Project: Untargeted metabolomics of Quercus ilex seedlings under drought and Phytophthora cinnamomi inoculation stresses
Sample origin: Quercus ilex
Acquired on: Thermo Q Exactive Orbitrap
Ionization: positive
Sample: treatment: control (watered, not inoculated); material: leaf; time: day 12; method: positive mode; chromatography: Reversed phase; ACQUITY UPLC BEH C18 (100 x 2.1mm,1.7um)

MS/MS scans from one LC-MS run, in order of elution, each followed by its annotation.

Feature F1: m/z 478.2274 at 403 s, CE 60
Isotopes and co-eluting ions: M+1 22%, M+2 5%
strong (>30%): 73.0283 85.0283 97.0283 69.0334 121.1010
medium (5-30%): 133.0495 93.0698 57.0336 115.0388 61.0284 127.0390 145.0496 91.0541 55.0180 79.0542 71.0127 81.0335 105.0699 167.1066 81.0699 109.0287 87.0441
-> Level 3: related to the [M+NH4]+ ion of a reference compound, CC1(C)C2CC=C(COC3OC(COC4OCC(O)(CO)C4O)C(O)C(O)C3O)C1C2, with +O -H2 (+13.9793 Da). So [M+NH4]+ of C21H32O11. The link is tentative.
Fragment ions: 55.0180 C3H3O+; 57.0336 C3H5O+; 61.0284 C2H5O2+; 69.0334 C4H5O+; 71.0127 C3H3O2+; 73.0283 C3H5O2+; 79.0542 C6H7+; 81.0335 C5H5O+; 81.0699 C6H9+; 85.0283 C4H5O2+; 87.0441 C4H7O2+; 91.0541 C7H7+; 93.0698 C7H9+; 97.0283 C5H5O2+; 105.0699 C8H9+; 109.0287 C6H5O2+; 115.0388 C5H7O3+; 127.0390 C6H7O3+

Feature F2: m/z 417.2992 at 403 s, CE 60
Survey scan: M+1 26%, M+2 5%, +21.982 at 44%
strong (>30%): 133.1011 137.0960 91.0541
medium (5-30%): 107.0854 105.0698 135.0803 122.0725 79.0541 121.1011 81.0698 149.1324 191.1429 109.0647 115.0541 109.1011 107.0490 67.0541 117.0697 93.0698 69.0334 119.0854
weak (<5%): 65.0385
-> The ion is C26H41O4+.
Ranked candidates for C13H20O2 [2M+H]+: CC1=CC(=O)CC(C)(C)C1C=CC(C)O, p=30%; none of these, p=70%
Fragment ions: 65.0385 C5H5+; 67.0541 C5H7+; 69.0334 C4H5O+; 79.0541 C6H7+; 81.0698 C6H9+; 91.0541 C7H7+; 93.0698 C7H9+; 105.0698 C8H9+; 107.0490 C7H7O+; 107.0854 C8H11+; 109.0647 C7H9O+; 109.1011 C8H13+; 115.0541 C9H7+; 117.0697 C9H9+; 119.0854 C9H11+; 121.1011 C9H13+; 122.0725 C8H10O+•; 133.1011 C10H13+; 135.0803 C9H11O+; 137.0960 C9H13O+; 149.1324 C11H17+; 191.1429 C13H19O+

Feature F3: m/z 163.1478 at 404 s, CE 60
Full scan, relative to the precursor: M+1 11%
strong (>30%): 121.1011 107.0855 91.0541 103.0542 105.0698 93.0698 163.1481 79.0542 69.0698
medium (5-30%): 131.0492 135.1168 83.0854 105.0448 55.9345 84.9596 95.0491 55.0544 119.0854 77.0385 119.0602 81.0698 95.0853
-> The ion is C12H19+.
Fragment ions: 55.0544 C4H7+ (C8H12 lost); 69.0698 C5H9+ (C7H10 lost); 77.0385 C6H5+ (C6H14 lost); 79.0542 C6H7+ (C6H12 lost); 81.0698 C6H9+ (C6H10 lost); 83.0854 C6H11+ (C6H8 lost); 91.0541 C7H7+ (C5H12 lost); 93.0698 C7H9+ (C5H10 lost); 95.0853 C7H11+ (C5H8 lost); 105.0698 C8H9+ (C4H10 lost); 107.0855 C8H11+ (C4H8 lost); 119.0854 C9H11+ (C3H8 lost); 121.1011 C9H13+ (C3H6 lost); 135.1168 C10H15+ (C2H4 lost); 163.1481 C12H19+ precursor

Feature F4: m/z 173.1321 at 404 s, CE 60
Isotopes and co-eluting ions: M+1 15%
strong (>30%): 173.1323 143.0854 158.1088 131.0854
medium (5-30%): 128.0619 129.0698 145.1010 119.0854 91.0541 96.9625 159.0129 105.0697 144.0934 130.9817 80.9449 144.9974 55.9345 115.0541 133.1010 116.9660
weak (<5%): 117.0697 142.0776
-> The ion is C13H17+.
Fragment ions: 91.0541 C7H7+ (C6H10 lost); 105.0697 C8H9+ (C5H8 lost); 115.0541 C9H7+ (C4H10 lost); 117.0697 C9H9+ (C4H8 lost); 119.0854 C9H11+ (C4H6 lost); 129.0698 C10H9+ (C3H8 lost); 131.0854 C10H11+ (C3H6 lost); 133.1010 C10H13+ (C3H4 lost); 143.0854 C11H11+ (C2H6 lost); 144.0934 C11H12+•; 145.1010 C11H13+ (C2H4 lost); 158.1088 C12H14+•; 173.1323 C13H17+ precursor

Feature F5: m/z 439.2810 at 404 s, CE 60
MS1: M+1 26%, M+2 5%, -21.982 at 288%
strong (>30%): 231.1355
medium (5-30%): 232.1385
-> The ion is C26H40NaO4+. This ion alone may not settle the call.
Fragment ions: 231.1355 C13H20NaO2+

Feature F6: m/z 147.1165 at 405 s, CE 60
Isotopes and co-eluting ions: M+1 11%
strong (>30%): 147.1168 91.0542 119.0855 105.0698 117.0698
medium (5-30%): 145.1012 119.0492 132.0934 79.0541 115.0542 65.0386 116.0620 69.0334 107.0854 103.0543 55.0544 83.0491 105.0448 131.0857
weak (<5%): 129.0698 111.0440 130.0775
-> The ion is C11H15+.
Fragment ions: 55.0544 C4H7+ (C7H8 lost); 65.0386 C5H5+ (C6H10 lost); 79.0541 C6H7+ (C5H8 lost); 91.0542 C7H7+ (C4H8 lost); 103.0543 C8H7+ (C3H8 lost); 105.0698 C8H9+ (C3H6 lost); 107.0854 C8H11+ (C3H4 lost); 117.0698 C9H9+ (C2H6 lost); 119.0855 C9H11+ (C2H4 lost); 131.0857 C10H11+ (CH4 lost); 132.0934 C10H12+•; 147.1168 C11H15+ precursor

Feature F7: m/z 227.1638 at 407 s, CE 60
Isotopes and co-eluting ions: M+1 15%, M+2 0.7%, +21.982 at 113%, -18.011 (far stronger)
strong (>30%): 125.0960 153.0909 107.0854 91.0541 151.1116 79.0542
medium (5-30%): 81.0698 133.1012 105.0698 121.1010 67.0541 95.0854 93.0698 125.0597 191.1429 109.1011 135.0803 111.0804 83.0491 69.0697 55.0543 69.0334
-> Ion C13H23O3+, likely [M+H]+ of C13H22O3; structure open.
Fragment ions: 55.0543 C4H7+ (C9H16O3 lost); 67.0541 C5H7+ (C8H16O3 lost); 69.0334 C4H5O+ (C9H18O2 lost); 69.0697 C5H9+ (C8H14O3 lost); 79.0542 C6H7+ (C7H16O3 lost); 81.0698 C6H9+ (C7H14O3 lost); 83.0491 C5H7O+ (C8H16O2 lost); 91.0541 C7H7+ (C6H16O3 lost); 93.0698 C7H9+ (C6H14O3 lost); 95.0854 C7H11+ (C6H12O3 lost); 105.0698 C8H9+ (C5H14O3 lost); 107.0854 C8H11+ (C5H12O3 lost); 109.1011 C8H13+ (C5H10O3 lost); 111.0804 C7H11O+ (C6H12O2 lost); 121.1010 C9H13+ (C4H10O3 lost); 125.0597 C7H9O2+ (C6H14O lost); 125.0960 C8H13O+ (C5H10O2 lost); 133.1012 C10H13+ (C3H10O3 lost); 151.1116 C10H15O+ (C3H8O2 lost); 153.0909 C9H13O2+ (C4H10O lost); 191.1429 C13H19O+ (2 H2O lost)

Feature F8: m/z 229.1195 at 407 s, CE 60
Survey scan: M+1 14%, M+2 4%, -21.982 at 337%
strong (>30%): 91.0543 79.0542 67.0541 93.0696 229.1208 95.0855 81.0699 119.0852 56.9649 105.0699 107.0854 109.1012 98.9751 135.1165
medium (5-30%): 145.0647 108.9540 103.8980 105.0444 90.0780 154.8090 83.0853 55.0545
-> The ion is C13H18NaO2+. This ion alone may not settle the call.
Fragment ions: 55.0545 C4H7+ (C9H11NaO2 lost); 67.0541 C5H7+ (C8H11NaO2 lost); 79.0542 C6H7+ (C7H11NaO2 lost); 81.0699 C6H9+ (C7H9NaO2 lost); 83.0853 C6H11+ (C7H7NaO2 lost); 91.0543 C7H7+ (C6H11NaO2 lost); 93.0696 C7H9+ (C6H9NaO2 lost); 95.0855 C7H11+ (C6H7NaO2 lost); 105.0699 C8H9+ (C5H9NaO2 lost); 107.0854 C8H11+ (C5H7NaO2 lost); 109.1012 C8H13+ (C5H5NaO2 lost); 119.0852 C9H11+ (C4H7NaO2 lost); 135.1165 C10H15+ (C3H3NaO2 lost); 145.0647 C10H9O+ (C3H9NaO lost); 229.1208 C13H18NaO2+ precursor

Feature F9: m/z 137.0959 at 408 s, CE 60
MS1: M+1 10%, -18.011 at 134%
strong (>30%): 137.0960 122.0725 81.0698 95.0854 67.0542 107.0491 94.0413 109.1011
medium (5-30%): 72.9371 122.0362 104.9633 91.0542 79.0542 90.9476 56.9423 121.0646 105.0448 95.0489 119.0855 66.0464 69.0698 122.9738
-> The ion is C9H13O+.
Fragment ions: 67.0542 C5H7+ (C4H6O lost); 69.0698 C5H9+ (C4H4O lost); 79.0542 C6H7+ (C3H6O lost); 81.0698 C6H9+ (C3H4O lost); 91.0542 C7H7+ (C2H6O lost); 94.0413 C6H6O+•; 95.0489 C6H7O+ (C3H6 lost); 95.0854 C7H11+ (C2H2O lost); 107.0491 C7H7O+ (C2H6 lost); 109.1011 C8H13+ (CO lost); 119.0855 C9H11+ (H2O lost); 121.0646 C8H9O+ (CH4 lost); 122.0725 C8H10O+•; 137.0960 C9H13O+ precursor

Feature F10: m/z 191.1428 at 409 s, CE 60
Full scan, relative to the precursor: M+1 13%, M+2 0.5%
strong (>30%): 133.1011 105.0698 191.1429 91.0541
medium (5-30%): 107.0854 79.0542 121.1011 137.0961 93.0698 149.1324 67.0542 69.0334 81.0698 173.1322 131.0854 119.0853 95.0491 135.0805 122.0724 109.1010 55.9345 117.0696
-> The ion is C13H19O+.
Fragment ions: 67.0542 C5H7+ (C8H12O lost); 69.0334 C4H5O+ (C9H14 lost); 79.0542 C6H7+ (C7H12O lost); 81.0698 C6H9+ (C7H10O lost); 91.0541 C7H7+ (C6H12O lost); 93.0698 C7H9+ (C6H10O lost); 95.0491 C6H7O+ (C7H12 lost); 105.0698 C8H9+ (C5H10O lost); 107.0854 C8H11+ (C5H8O lost); 109.1010 C8H13+ (C5H6O lost); 117.0696 C9H9+ (C4H10O lost); 119.0853 C9H11+ (C4H8O lost); 121.1011 C9H13+ (C4H6O lost); 131.0854 C10H11+ (C3H8O lost); 133.1011 C10H13+ (C3H6O lost); 135.0805 C9H11O+ (C4H8 lost); 137.0961 C9H13O+ (C4H6 lost); 149.1324 C11H17+ (C2H2O lost); 173.1322 C13H17+ (H2O lost); 191.1429 C13H19O+ precursor

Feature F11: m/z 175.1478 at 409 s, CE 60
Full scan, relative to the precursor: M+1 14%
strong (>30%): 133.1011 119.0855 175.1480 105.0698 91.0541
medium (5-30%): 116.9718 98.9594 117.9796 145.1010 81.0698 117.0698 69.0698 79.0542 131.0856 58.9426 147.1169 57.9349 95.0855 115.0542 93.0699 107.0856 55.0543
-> The ion is C13H19+. May be an in-source fragment.
Fragment ions: 55.0543 C4H7+ (C9H12 lost); 69.0698 C5H9+ (C8H10 lost); 79.0542 C6H7+ (C7H12 lost); 81.0698 C6H9+ (C7H10 lost); 91.0541 C7H7+ (C6H12 lost); 93.0699 C7H9+ (C6H10 lost); 95.0855 C7H11+ (C6H8 lost); 105.0698 C8H9+ (C5H10 lost); 107.0856 C8H11+ (C5H8 lost); 117.0698 C9H9+ (C4H10 lost); 119.0855 C9H11+ (C4H8 lost); 131.0856 C10H11+ (C3H8 lost); 133.1011 C10H13+ (C3H6 lost); 145.1010 C11H13+ (C2H6 lost); 147.1169 C11H15+ (C2H4 lost); 175.1480 C13H19+ precursor

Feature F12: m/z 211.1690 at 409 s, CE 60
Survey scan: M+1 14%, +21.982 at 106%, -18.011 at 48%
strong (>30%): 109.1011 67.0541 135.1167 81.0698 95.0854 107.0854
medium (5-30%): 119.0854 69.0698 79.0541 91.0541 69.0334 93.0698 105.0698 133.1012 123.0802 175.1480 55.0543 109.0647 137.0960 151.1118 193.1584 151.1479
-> The ion is C13H23O2+.
Fragment ions: 55.0543 C4H7+ (C9H16O2 lost); 67.0541 C5H7+ (C8H16O2 lost); 69.0334 C4H5O+ (C9H18O lost); 69.0698 C5H9+ (C8H14O2 lost); 79.0541 C6H7+ (C7H16O2 lost); 81.0698 C6H9+ (C7H14O2 lost); 91.0541 C7H7+ (C6H16O2 lost); 93.0698 C7H9+ (C6H14O2 lost); 95.0854 C7H11+ (C6H12O2 lost); 105.0698 C8H9+ (C5H14O2 lost); 107.0854 C8H11+ (C5H12O2 lost); 109.0647 C7H9O+ (C6H14O lost); 109.1011 C8H13+ (C5H10O2 lost); 123.0802 C8H11O+ (C5H12O lost); 133.1012 C10H13+ (C3H10O2 lost); 135.1167 C10H15+ (C3H8O2 lost); 137.0960 C9H13O+ (C4H10O lost); 151.1118 C10H15O+ (C3H8O lost); 151.1479 C11H19+ (C2H4O2 lost); 175.1480 C13H19+ (2 H2O lost); 193.1584 C13H21O+ (H2O lost)
